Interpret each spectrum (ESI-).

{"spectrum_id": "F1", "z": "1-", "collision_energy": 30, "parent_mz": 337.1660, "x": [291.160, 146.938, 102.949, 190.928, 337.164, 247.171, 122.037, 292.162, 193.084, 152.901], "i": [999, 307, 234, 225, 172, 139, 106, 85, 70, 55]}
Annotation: Ion formula C18H25O6-; adduct and structure open. Retention time: 12.1 min.
Peaks: m/z 337.164 precursor; m/z 291.160 C17H23O4-; m/z 247.171 C16H23O2-; m/z 122.037 C7H6O2-•

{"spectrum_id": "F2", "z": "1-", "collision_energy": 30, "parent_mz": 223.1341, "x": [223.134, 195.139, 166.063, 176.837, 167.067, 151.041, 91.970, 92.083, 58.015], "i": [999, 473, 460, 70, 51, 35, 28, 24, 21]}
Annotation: Likely formula C13H20O3 ([M-H]-, ion C13H19O3-). Retention time: 12.2 min.
Peaks: m/z 223.134 precursor; m/z 195.139 C12H19O2-; m/z 166.063 C9H10O3-•; m/z 151.041 C8H7O3-

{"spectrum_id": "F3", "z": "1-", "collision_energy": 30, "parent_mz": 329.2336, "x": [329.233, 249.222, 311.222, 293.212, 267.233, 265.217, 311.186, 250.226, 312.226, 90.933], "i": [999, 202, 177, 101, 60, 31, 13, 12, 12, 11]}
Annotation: Likely formula C18H34O5 ([M-H]-, ion C18H33O5-). Likely class: Fatty Acyls. Retention time: 12.2 min.
Peaks: m/z 329.233 precursor; m/z 311.222 C18H31O4-; m/z 293.212 C18H29O3-; m/z 267.233 C17H31O2-; m/z 265.217 C17H29O2-; m/z 249.222 C17H29O-

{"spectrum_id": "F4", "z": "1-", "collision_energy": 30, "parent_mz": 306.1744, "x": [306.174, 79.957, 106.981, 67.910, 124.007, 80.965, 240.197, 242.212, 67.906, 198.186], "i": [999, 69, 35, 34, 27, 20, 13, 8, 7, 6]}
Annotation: Ion formula C14H28NO4S-; adduct and structure open. Likely class: Fatty Acyls. Retention time: 12.2 min.
Peaks: m/z 306.174 precursor; m/z 242.212 C14H28NO2-; m/z 240.197 C14H26NO2-; m/z 198.186 C12H24NO-; m/z 124.007 C2H6NO3S-; m/z 106.981 C2H3O3S-; m/z 80.965 HO3S-

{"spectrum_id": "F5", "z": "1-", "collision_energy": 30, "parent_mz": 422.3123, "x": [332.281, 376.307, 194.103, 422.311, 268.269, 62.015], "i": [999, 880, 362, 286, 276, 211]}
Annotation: Tentative composition C21H44NO7-. Retention time: 12.2 min.
Peaks: m/z 422.311 precursor; m/z 376.307 C20H42NO5-; m/z 332.281 C18H38NO4-; m/z 194.103 C7H16NO5-

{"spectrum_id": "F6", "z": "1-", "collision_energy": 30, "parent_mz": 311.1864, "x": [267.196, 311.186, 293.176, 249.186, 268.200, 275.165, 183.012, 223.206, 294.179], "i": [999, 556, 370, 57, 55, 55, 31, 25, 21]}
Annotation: Likely formula C17H28O5 ([M-H]-, ion C17H27O5-). Retention time: 12.2 min.
Ranked candidates for C17H28O5 [M-H]-: 11-(2-hydroxy-3,4-dimethyl-5-oxofuran-2-yl)undecanoic acid, CC1=C(C)C(O)(CCCCCCCCCCC(=O)O)OC1=O 35%; not listed 65%
Peaks: m/z 311.186 precursor; m/z 293.176 C17H25O4-; m/z 275.165 C17H23O3-; m/z 267.196 C16H27O3-; m/z 249.186 C16H25O2-

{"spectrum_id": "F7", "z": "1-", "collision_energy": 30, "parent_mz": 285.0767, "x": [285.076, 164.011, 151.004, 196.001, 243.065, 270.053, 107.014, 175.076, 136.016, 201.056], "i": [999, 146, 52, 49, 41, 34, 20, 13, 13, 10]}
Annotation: Neutral formula C16H14O5 ([M-H]-); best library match isosakuranetin, SMILES Oc1cc(O)cc2c1C(=O)CC(c1ccc(OC)cc1)O2. (Phenylpropanoids and polyketides > Flavonoids). Retention time: 12.3 min.
Peaks: m/z 285.076 precursor; m/z 270.053 C15H10O5-•; m/z 243.065 C14H11O4-

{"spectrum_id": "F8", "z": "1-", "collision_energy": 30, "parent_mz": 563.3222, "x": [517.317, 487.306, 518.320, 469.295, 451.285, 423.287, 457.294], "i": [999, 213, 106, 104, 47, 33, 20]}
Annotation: Ion formula C31H47O9-; adduct and structure open. Retention time: 12.3 min.
Peaks: m/z 517.317 C30H45O7-; m/z 487.306 C29H43O6-; m/z 469.295 C29H41O5-; m/z 451.285 C29H39O4-

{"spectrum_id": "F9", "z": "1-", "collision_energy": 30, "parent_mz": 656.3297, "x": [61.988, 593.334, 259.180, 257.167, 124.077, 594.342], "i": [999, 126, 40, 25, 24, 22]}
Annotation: Precursor ion composition C32H41F3N9O3-; no structure assigned. Retention time: 12.3 min.

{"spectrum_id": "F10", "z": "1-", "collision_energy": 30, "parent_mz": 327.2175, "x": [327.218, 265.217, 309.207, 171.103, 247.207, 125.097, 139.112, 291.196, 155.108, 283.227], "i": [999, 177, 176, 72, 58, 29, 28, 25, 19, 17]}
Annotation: Likely formula C18H32O5 ([M-H]-, ion C18H31O5-). Likely class: Fatty Acyls. Retention time: 12.4 min.
Peaks: m/z 327.218 precursor; m/z 309.207 C18H29O4-; m/z 291.196 C18H27O3-; m/z 265.217 C17H29O2-; m/z 247.207 C17H27O-; m/z 171.103 C9H15O3-; m/z 155.108 C9H15O2-; m/z 139.112 C9H15O-; m/z 125.097 C8H13O-

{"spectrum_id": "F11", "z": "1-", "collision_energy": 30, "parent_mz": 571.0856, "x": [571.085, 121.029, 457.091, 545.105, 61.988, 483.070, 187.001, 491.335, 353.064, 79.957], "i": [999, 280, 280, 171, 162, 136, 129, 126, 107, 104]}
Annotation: Ion formula C28H20NaO12-; adduct and structure open. This ion alone may not settle the call. Retention time: 12.4 min.
Peaks: m/z 571.085 precursor; m/z 483.070 C25H16NaO9-; m/z 353.064 C17H14NaO7-; m/z 121.029 C7H5O2-

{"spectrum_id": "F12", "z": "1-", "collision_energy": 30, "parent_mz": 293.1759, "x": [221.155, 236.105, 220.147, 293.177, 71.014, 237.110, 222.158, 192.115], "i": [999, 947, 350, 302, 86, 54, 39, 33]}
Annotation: Not annotated. Retention time: 12.4 min.

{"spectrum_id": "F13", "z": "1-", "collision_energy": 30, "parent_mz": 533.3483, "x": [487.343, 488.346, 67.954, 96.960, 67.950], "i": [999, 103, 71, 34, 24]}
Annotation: Ion formula C31H49O7-; adduct and structure open. Likely class: Prenol lipids. Retention time: 12.4 min.
Peaks: m/z 487.343 C30H47O5-

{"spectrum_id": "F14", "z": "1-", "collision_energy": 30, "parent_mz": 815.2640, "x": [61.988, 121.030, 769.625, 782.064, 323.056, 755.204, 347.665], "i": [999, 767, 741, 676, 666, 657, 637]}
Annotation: Unassigned. Retention time: 12.4 min.

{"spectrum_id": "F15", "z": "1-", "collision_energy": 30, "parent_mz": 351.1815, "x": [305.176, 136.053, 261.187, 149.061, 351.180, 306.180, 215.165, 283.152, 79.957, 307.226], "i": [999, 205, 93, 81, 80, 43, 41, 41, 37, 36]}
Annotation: Ion formula C19H27O6-; adduct and structure open. Retention time: 12.5 min.
Peaks: m/z 351.180 precursor; m/z 305.176 C18H25O4-; m/z 215.165 C12H23O3-; m/z 149.061 C9H9O2-; m/z 136.053 C8H8O2-•

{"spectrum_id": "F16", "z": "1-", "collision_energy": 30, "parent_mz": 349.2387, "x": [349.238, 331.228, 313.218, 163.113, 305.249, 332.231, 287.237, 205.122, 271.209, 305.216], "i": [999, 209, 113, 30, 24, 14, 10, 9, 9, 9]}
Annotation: Likely formula C21H34O4 ([M-H]-, ion C21H33O4-). Retention time: 12.5 min.
Peaks: m/z 349.238 precursor; m/z 331.228 C21H31O3-; m/z 313.218 C21H29O2-; m/z 305.249 C20H33O2-; m/z 287.237 C20H31O-; m/z 163.113 C11H15O-

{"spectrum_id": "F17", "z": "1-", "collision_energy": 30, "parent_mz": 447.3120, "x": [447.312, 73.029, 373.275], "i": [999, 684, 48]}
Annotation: Likely formula C27H44O5 ([M-H]-, ion C27H43O5-). Likely class: Steroids and steroid derivatives. Retention time: 12.5 min.
Ranked candidates for C27H44O5 [M-H]-: CC(CCC(O)C(C)C(=O)O)C1CCC2C3C(O)C=C4CC(O)CCC4(C)C3CCC12C 13%; CCC(=O)OC1CCC2(C)C(C1)CC(O)C1C2CCC2(C)C(C(C)CCC(=O)O)CCC12 (in silico) 6%; not listed 81%
Peaks: m/z 447.312 precursor; m/z 373.275 C24H37O3-; m/z 73.029 C3H5O2-

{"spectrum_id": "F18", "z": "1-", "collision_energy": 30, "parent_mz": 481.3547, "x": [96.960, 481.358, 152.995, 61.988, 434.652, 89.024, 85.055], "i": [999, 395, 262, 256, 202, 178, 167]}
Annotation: Unknown. Retention time: 12.6 min.

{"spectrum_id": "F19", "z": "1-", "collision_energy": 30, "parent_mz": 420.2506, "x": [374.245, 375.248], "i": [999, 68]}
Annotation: Ion formula C22H34N3O5-; adduct and structure open. Likely class: Benzene and substituted derivatives. Retention time: 12.6 min.
Peaks: m/z 374.245 C21H32N3O3-

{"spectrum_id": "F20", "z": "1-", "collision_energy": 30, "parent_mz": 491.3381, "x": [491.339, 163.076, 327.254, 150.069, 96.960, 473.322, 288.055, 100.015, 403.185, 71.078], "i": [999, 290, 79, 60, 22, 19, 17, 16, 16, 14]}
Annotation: Ion formula C29H47O6-; adduct and structure open. Likely class: Prenol lipids. Retention time: 12.6 min.
Peaks: m/z 491.339 precursor; m/z 327.254 C19H35O4-; m/z 163.076 C10H11O2-; m/z 150.069 C9H10O2-•

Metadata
Instrument: Thermo Scientific Q Exactive Plus
